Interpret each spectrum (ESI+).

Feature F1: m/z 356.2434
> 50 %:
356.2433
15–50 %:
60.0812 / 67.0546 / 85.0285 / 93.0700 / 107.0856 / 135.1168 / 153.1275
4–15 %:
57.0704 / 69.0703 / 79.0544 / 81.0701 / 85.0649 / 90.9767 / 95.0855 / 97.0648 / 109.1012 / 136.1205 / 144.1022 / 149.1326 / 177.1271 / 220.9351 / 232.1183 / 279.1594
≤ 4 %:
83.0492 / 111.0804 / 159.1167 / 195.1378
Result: Fragments: 153.1275 C10H17O+, 135.1168 C10H15+, 93.0700 C7H9+, 85.0285 C4H5O2+, 67.0546 C5H7+, 60.0812 C3H10N+. CAR 12:2;O, C19H33NO5, [M+H]+; acylcarnitine by its class-specific fragments. Retention time: 4.2 min.

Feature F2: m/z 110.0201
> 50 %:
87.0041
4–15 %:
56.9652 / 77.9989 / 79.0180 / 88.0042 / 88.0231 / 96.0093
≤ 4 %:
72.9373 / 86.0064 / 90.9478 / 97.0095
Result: No confident match or formula. Retention time: 4.2 min.

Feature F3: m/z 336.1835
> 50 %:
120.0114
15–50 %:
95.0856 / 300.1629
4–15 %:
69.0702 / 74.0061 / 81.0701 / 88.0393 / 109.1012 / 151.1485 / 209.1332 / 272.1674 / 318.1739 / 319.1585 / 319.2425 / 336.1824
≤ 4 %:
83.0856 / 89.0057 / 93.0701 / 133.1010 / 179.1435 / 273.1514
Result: Assigned ions: 300.1629 C15H26NO3S+, 120.0114 C3H6NO2S+. Ion formula probably C15H30NO5S+. (p = 0.80). Retention time: 4.3 min.

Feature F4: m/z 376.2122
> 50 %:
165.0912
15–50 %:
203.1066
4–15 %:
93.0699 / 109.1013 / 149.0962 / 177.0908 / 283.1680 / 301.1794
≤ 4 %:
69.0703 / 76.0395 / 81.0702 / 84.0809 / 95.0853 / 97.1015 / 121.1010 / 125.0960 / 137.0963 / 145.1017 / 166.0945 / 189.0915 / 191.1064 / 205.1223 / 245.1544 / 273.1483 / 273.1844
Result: Main product ions: 301.1794 C19H25O3+, 283.1680 C19H23O2+, 203.1066 C13H15O2+, 165.0912 C10H13O2+. Ion formula C21H30NO5+; adduct and structure open. (p = 0.96). Retention time: 4.3 min.

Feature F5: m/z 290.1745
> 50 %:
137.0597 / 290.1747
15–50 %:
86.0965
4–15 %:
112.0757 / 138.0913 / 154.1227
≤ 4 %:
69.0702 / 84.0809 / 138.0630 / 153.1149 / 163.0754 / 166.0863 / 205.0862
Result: Main product ions: 137.0597 C8H9O2+, 86.0965 C5H12N+. Ion formula C17H24NO3+; adduct and structure open. Class: Phenols. (p = 0.99). Retention time: 4.4 min.

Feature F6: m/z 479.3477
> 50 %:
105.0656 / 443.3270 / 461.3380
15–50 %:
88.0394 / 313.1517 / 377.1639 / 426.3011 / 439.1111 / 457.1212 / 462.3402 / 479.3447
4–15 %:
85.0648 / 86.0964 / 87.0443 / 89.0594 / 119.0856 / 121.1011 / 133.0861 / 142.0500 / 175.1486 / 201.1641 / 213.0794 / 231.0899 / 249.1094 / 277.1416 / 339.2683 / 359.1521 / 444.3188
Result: Fragment formulas: 461.3380 C27H45N2O4+, 443.3270 C27H43N2O3+, 426.3011 C27H40NO3+, 105.0656 C3H9N2O2+. C27H47N2O5+; most likely C27H46N2O5 as [M+H]+. No structure assigned. Class: Steroids and steroid derivatives. (p = 0.73). Retention time: 4.4 min.
Structure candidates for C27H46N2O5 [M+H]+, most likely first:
  CC(NC(=O)CCC(C)C1CCC2C3C(O)CC4CC(O)CCC4(C)C3CCC12C)C(=O)NO (0.06)
  CC(CCC(=O)NCCC(=O)NO)C1CCC2C3C(O)CC4CC(O)CCC4(C)C3CCC12C (0.05)
  CC(CCC(=O)NC(CO)C(N)=O)C1CCC2C3C(O)CC4CC(O)CCC4(C)C3CCC12C (in silico) (0.04)
  not listed (0.85)

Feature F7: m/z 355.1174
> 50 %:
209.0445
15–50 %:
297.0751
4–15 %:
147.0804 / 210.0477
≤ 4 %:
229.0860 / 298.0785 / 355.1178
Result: Assigned ions: 297.0751 C17H13O5+, 209.0445 C10H9O5+, 147.0804 C10H11O+. C20H19O6+; most likely C20H18O6 as [M+H]+. No structure assigned. Class: Coumarins and derivatives. (p = 0.85). Retention time: 4.5 min.

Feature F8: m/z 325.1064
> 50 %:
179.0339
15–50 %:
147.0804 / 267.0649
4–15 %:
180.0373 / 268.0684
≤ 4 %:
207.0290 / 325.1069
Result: Fragments: 267.0649 C16H11O4+, 179.0339 C9H7O4+, 147.0804 C10H11O+. C19H17O5+; most likely C19H16O5 as [M+H]+. No structure assigned. Class: Coumarins and derivatives. (p = 1.00). Retention time: 4.5 min.
Structure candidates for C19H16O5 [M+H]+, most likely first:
  6-hydroxywarfarin, CC(=O)CC(c1ccccc1)c1c(O)c2cc(O)ccc2oc1=O (0.46)
  7-Hydroxywarfarin, CC(=O)CC(c1ccccc1)c1c(O)c2ccc(O)cc2oc1=O (0.25)
  R-8-Hydroxywarfarin, CC(=O)CC(c1ccccc1)c1c(O)c2cccc(O)c2oc1=O (0.17)
  not listed (0.12)

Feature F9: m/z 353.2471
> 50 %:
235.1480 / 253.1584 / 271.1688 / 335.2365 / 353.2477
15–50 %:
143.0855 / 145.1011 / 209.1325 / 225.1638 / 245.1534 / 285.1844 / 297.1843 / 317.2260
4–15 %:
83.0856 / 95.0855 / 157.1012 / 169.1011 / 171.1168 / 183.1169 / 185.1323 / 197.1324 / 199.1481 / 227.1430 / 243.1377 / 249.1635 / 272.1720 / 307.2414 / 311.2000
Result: Fragment formulas: 271.1688 C18H23O2+, 235.1480 C18H19+. Ion formula C24H33O2+; adduct and structure open. Class: Steroids and steroid derivatives. (p = 0.99). Retention time: 4.6 min.

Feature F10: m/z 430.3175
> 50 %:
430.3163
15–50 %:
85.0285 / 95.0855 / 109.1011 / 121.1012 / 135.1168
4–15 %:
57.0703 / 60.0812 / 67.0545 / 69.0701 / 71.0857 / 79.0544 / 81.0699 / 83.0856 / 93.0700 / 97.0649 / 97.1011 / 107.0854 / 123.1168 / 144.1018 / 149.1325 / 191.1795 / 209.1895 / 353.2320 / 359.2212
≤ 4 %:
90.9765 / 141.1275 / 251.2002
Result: Main product ions: 121.1012 C9H13+, 85.0285 C4H5O2+. CAR 16:1;O2, C23H43NO6, [M+H]+; acylcarnitine by its class-specific fragments. Retention time: 4.8 min.

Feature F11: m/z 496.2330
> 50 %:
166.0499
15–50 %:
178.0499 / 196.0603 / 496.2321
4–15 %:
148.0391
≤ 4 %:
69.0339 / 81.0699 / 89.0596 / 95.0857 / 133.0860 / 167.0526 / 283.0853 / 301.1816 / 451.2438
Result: Assigned ions: 196.0603 C9H10NO4+, 178.0499 C9H8NO3+, 166.0499 C8H8NO3+. Level 4: C28H34NO7+. Retention time: 4.8 min.

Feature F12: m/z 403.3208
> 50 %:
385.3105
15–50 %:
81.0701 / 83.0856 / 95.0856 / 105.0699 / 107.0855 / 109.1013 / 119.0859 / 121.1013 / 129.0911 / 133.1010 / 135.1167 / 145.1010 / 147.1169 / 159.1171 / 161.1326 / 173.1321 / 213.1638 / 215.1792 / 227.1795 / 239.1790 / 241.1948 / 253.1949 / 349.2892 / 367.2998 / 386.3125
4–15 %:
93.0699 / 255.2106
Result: Fragments: 385.3105 C26H41O2+, 145.1010 C11H13+. Ion formula C26H43O3+; adduct and structure open. Class: Steroids and steroid derivatives. (p = 1.00). Retention time: 4.8 min.

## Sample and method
Species: Homo sapiens
Mass spectrometer: Q Exactive
Preparation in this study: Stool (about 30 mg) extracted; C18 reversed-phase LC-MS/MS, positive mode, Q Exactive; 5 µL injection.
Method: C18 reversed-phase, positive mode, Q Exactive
Material: feces
Clinical group: inflammatory bowel disease
Project: SEED - Hyperbaric
